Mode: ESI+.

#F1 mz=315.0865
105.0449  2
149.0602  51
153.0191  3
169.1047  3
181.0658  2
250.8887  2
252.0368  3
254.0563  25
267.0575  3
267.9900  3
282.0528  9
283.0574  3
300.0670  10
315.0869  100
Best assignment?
Composition C17H15O6+; not identified further. RT = 286 s.
Peaks: m/z 149.0602 C9H9O2+ loss of C8H6O4; m/z 153.0191 C7H5O4+ loss of C10H10O2; m/z 181.0658 C13H9O+ loss of C4H6O5; m/z 282.0528 C16H10O5+•; m/z 315.0869 C17H15O6+ (precursor)

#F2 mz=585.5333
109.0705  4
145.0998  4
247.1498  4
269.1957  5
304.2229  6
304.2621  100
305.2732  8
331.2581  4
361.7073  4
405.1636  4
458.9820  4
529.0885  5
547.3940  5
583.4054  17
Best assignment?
Composition C36H70N2NaO2+; not identified further. This ion alone may not settle the call. RT = 566 s.
Peaks: m/z 304.2621 C18H35NNaO+

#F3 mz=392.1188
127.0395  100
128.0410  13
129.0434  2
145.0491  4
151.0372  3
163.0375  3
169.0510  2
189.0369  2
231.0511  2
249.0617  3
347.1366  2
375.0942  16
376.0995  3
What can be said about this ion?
Ion C15H22NO11+, likely [M+NH4]+ of C15H18O11; structure open. RT = 69 s.
Peaks: m/z 127.0395 C6H7O3+; m/z 145.0491 C6H9O4+; m/z 375.0942 C15H19O11+ loss of NH3
Structure candidates for C15H18O11 [M+NH4]+, most likely first: O=C(O)CC(=O)OCC1OC(Oc2cc(O)cc(O)c2)C(O)C(O)C1O (in silico) 18%; other 82%

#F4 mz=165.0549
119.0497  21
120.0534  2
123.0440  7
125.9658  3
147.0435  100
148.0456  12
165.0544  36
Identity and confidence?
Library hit: p-coumaric acid; C9H8O3; [M+H]+; O=C(O)C=Cc1ccc(O)cc1. RT = 94 s.
Peaks: m/z 119.0497 C8H7O+ loss of CH2O2; m/z 123.0440 C7H7O2+ loss of C2H2O; m/z 147.0435 C9H7O2+ coumaroyl acylium; m/z 165.0544 C9H9O3+ (precursor)

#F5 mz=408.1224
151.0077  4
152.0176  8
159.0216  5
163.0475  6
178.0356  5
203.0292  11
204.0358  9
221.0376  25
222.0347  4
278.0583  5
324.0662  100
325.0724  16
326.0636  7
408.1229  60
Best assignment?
Ion C18H22N3O6S+, likely [M+H]+ of C18H21N3O6S; structure open. RT = 193 s.
Peaks: m/z 152.0176 C7H6NOS+; m/z 159.0216 C5H7N2O2S+; m/z 178.0356 C5H8NO6+; m/z 203.0292 C6H7N2O6+; m/z 221.0376 C10H9N2O2S+ loss of C8H13NO4; m/z 324.0662 C13H14N3O5S+ loss of C5H8O; m/z 408.1229 C18H22N3O6S+ (precursor)

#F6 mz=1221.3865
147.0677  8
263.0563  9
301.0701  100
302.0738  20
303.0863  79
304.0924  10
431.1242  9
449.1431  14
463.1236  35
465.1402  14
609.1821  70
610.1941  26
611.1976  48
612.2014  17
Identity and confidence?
Composition C56H69O30+; not identified further. Class: Flavonoids. RT = 170 s.
Peaks: m/z 263.0563 C13H11O6+; m/z 301.0701 C16H13O6+; m/z 303.0863 C16H15O6+; m/z 449.1431 C22H25O10+; m/z 463.1236 C22H23O11+; m/z 465.1402 C22H25O11+
Structure candidates for C28H34O15 [2M+H]+, most likely first: Hesperidin, COc1ccc(C2CC(=O)c3c(O)cc(OC4OC(COC5OC(C)C(O)C(O)C5O)C(O)C(O)C4O)cc3O2)cc1O 30%; Neohesperidin, COc1ccc(C2CC(=O)c3c(O)cc(OC4OC(CO)C(O)C(O)C4OC4OC(C)C(O)C(O)C4O)cc3O2)cc1O 15%; Clematin, COc1cc(C2CC(=O)c3c(O)cc(OC4OC(COC5OC(C)C(O)C(O)C5O)C(O)C(O)C4O)cc3O2)ccc1O 4%; other 51%

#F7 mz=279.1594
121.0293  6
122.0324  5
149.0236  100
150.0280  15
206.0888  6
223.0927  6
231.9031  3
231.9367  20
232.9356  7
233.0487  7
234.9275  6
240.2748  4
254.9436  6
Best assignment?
Ion C16H23O4+, likely [M+H]+ of C16H22O4; structure open. RT = 465 s.
Peaks: m/z 121.0293 C7H5O2+ loss of C9H18O2; m/z 149.0236 C8H5O3+ loss of C8H18O
Structure candidates for C16H22O4 [M+H]+, most likely first: Dibutyl phthalate, CCCCOC(=O)c1ccccc1C(=O)OCCCC 27%; Diisobutyl phthalate, CC(C)COC(=O)c1ccccc1C(=O)OCC(C)C 6%; Octyl hydrogen phthalate, CCCCCCCCOC(=O)c1ccccc1C(=O)O 5%; Butyl isobutyl phthalate, CCCCOC(=O)c1ccccc1C(=O)OCC(C)C 3%; other 59%

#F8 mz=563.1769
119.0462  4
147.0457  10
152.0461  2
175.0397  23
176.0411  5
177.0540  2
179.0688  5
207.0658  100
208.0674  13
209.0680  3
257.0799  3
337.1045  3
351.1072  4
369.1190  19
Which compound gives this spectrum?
Ion C27H31O13+, likely [M+H]+ of C27H30O13; structure open. RT = 203 s.
Peaks: m/z 175.0397 C10H7O3+; m/z 207.0658 C11H11O4+; m/z 369.1190 C17H21O9+ loss of C10H10O4

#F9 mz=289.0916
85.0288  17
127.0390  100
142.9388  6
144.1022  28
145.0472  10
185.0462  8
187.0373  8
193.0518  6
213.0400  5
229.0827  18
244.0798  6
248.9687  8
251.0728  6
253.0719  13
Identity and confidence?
Composition C12H17O8+; not identified further. RT = 23 s.
Peaks: m/z 85.0288 C4H5O2+; m/z 127.0390 C6H7O3+ loss of C6H10O5; m/z 213.0400 C9H9O6+ loss of C3H8O2; m/z 253.0719 C12H13O6+ loss of 2 H2O

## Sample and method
Species: Citrus sinensis
Instrument: maXis 4G
Study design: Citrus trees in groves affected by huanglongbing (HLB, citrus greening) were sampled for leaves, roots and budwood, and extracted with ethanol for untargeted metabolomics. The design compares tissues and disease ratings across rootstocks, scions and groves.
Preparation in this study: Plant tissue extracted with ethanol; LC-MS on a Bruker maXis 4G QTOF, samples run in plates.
Sample: strain: Valencia; hlb disease rating: 4; health: Sick; material: Budwood; genotype: rootstock: Swingle
Study: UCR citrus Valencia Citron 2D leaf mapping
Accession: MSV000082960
